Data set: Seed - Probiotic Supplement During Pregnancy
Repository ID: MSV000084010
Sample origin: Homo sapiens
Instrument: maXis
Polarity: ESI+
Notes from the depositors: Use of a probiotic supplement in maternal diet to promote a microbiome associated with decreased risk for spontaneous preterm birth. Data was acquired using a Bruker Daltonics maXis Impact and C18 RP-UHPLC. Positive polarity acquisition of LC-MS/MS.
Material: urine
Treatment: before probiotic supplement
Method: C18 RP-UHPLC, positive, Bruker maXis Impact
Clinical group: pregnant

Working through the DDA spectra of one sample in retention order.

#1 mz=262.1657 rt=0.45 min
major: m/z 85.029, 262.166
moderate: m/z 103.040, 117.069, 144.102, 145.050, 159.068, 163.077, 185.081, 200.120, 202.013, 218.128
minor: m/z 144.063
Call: [M+H]+ of CAR 5:0;O, C12H23NO5 (rule-based lipid annotation).
Fragment ions: 262.166 C12H24NO5+ (precursor); 185.081 C9H13O4+; 145.050 C6H9O4+; 144.102 C7H14NO2+; 117.069 C9H9+; 103.040 C4H7O3+; 85.029 C4H5O2+

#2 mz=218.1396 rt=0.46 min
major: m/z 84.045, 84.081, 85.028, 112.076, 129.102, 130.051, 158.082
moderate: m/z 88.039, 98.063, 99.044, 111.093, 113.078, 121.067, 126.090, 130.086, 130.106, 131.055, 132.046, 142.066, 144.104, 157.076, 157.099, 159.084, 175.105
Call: Ion formula C10H20NO4+; adduct and structure open. Class: Carboxylic acids and derivatives.
Fragment ions: 158.082 C7H12NO3+; 130.051 C5H8NO3+; 112.076 C6H10NO+; 99.044 C5H7O2+; 88.039 C3H6NO2+; 85.028 C4H5O2+; 84.081 C5H10N+; 84.045 C4H6NO+

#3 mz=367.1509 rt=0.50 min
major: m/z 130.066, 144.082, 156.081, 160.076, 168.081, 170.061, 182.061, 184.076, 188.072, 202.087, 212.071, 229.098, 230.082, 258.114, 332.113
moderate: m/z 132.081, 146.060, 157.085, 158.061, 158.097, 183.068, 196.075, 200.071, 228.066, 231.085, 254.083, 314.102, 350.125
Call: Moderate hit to 1-beta-D-Glucopyranosyl-L-tryptophan, c12ccccc1c(CC(N)C(=O)O)cn2C1OC(CO)C(O)C(O)C1O; C17H22N2O7 as [M+H]+. The formula is firmer than the structure.
Fragment ions: 332.113 C17H18NO6+; 258.114 C15H16NO3+; 230.082 C13H12NO3+; 229.098 C13H13N2O2+; 202.087 C12H12NO2+; 200.071 C12H10NO2+; 188.072 C11H10NO2+; 184.076 C12H10NO+; 182.061 C12H8NO+; 170.061 C11H8NO+; 168.081 C12H10N+; 160.076 C10H10NO+; 158.097 C11H12N+; 156.081 C11H10N+; 146.060 C9H8NO+; 144.082 C10H10N+; 132.081 C9H10N+; 130.066 C9H8N+

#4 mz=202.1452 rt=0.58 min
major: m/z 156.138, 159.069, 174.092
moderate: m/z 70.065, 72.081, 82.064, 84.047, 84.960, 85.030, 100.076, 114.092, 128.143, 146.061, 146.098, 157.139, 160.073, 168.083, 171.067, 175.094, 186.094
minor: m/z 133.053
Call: C10H20NO3+; most likely C10H19NO3 as [M+H]+. No structure assigned. Class: Carboxylic acids and derivatives.
Fragment ions: 156.138 C9H18NO+; 128.143 C8H18N+; 114.092 C6H12NO+; 100.076 C5H10NO+; 72.081 C4H10N+; 70.065 C4H8N+
Candidates for C10H19NO3 [M+H]+, with the chance of each: CC(=O)C(C)NC(CC(C)C)C(=O)O (in silico): 0.17; 4-methyl-2-(2-oxobutylamino)pentanoic acid, CCC(=O)CNC(CC(C)C)C(=O)O: 0.10; something else: 0.73

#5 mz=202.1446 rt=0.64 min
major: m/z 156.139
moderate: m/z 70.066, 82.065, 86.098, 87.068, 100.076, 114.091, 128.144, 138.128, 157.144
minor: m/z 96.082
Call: C10H20NO3+; most likely C10H19NO3 as [M+H]+. No structure assigned.
Fragment ions: 156.139 C9H18NO+; 138.128 C9H16N+; 128.144 C8H18N+; 100.076 C5H10NO+; 96.082 C6H10N+; 86.098 C5H12N+; 82.065 C5H8N+; 70.066 C4H8N+
Candidates for C10H19NO3 [M+H]+, with the chance of each: CC(=O)C(C)NC(CC(C)C)C(=O)O (in silico): 0.08; CCC(C)C(NC(C)C(C)=O)C(=O)O (in silico): 0.07; something else: 0.85

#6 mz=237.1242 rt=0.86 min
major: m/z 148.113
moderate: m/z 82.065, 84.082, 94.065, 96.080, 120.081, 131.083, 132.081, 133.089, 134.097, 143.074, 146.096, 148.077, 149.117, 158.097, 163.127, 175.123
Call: Ion formula C12H17N2O3+; adduct and structure open.
Fragment ions: 175.123 C11H15N2+; 158.097 C11H12N+; 148.113 C10H14N+; 146.096 C10H12N+; 143.074 C10H9N+•; 134.097 C9H12N+; 133.089 C9H11N+•; 132.081 C9H10N+; 120.081 C8H10N+; 94.065 C6H8N+; 84.082 C5H10N+; 82.065 C5H8N+

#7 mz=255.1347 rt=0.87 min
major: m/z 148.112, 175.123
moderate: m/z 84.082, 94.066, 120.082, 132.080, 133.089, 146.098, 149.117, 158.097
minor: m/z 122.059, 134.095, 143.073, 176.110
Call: C12H19N2O4+; most likely C12H18N2O4 as [M+H]+. No structure assigned.
Fragment ions: 175.123 C11H15N2+; 158.097 C11H12N+; 148.112 C10H14N+; 133.089 C9H11N+•; 120.082 C8H10N+; 94.066 C6H8N+; 84.082 C5H10N+
Candidates for C12H18N2O4 [M+H]+, with the chance of each: pyrraline, NC(CCCCn1c(C=O)ccc1CO)C(=O)O: 0.30; something else: 0.70

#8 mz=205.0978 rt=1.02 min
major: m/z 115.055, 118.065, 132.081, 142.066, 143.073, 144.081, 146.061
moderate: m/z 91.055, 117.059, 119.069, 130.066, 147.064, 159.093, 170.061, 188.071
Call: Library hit: Tryptophan; C11H12N2O2; [M+H]+; NC(Cc1c[nH]c2ccccc12)C(=O)O.
Fragment ions: 188.071 C11H10NO2+; 170.061 C11H8NO+; 159.093 C10H11N2+ tryptophan immonium; 146.061 C9H8NO+; 144.081 C10H10N+; 143.073 C10H9N+•; 142.066 C10H8N+; 132.081 C9H10N+; 130.066 C9H8N+ indolylmethyl (quinolinium); 118.065 C8H8N+; 117.059 C8H7N+•; 115.055 C9H7+; 91.055 C7H7+

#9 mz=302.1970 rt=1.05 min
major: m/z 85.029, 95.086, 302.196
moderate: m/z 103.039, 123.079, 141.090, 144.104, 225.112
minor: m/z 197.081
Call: CAR 8:1;O, C15H27NO5, [M+H]+; acylcarnitine by its class-specific fragments. The places of the oxygens and of any double bond are not determined.
Fragment ions: 302.196 C15H28NO5+ (precursor); 103.039 C4H7O3+; 95.086 C7H11+; 85.029 C4H5O2+

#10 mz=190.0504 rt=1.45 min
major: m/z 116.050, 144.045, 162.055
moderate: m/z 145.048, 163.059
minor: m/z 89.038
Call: Neutral formula C10H7NO3 ([M+H]+); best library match Kynurenic acid, SMILES O=C(O)c1cc(O)c2ccccc2n1. The spectrum does not separate it from 1-oxo-1,2-dihydroisoquinoline-3-carboxylic acid (O=C(O)c1cc2ccccc2c(=O)[nH]1).
Fragment ions: 162.055 C9H8NO2+; 144.045 C9H6NO+; 116.050 C8H6N+

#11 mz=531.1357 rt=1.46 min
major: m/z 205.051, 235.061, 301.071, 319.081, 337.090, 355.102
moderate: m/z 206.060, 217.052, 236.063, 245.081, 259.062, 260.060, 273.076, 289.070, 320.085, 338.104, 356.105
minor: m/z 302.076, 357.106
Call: C22H27O15+; most likely C22H26O15 as [M+H]+. No structure assigned. Class: Organooxygen compounds.
Fragment ions: 355.102 C16H19O9+; 301.071 C16H13O6+; 273.076 C15H13O5+; 259.062 C14H11O5+; 245.081 C14H13O4+; 235.061 C12H11O5+; 205.051 C11H9O4+

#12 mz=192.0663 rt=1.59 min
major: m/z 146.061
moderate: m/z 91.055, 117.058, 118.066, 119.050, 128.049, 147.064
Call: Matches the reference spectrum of 5-hydroxyindole-3-acetic acid. Formula C10H9NO3, ion [M+H]+, structure O=C(O)Cc1c[nH]c2ccc(O)cc12.
Fragment ions: 146.061 C9H8NO+; 119.050 C8H7O+; 118.066 C8H8N+; 91.055 C7H7+
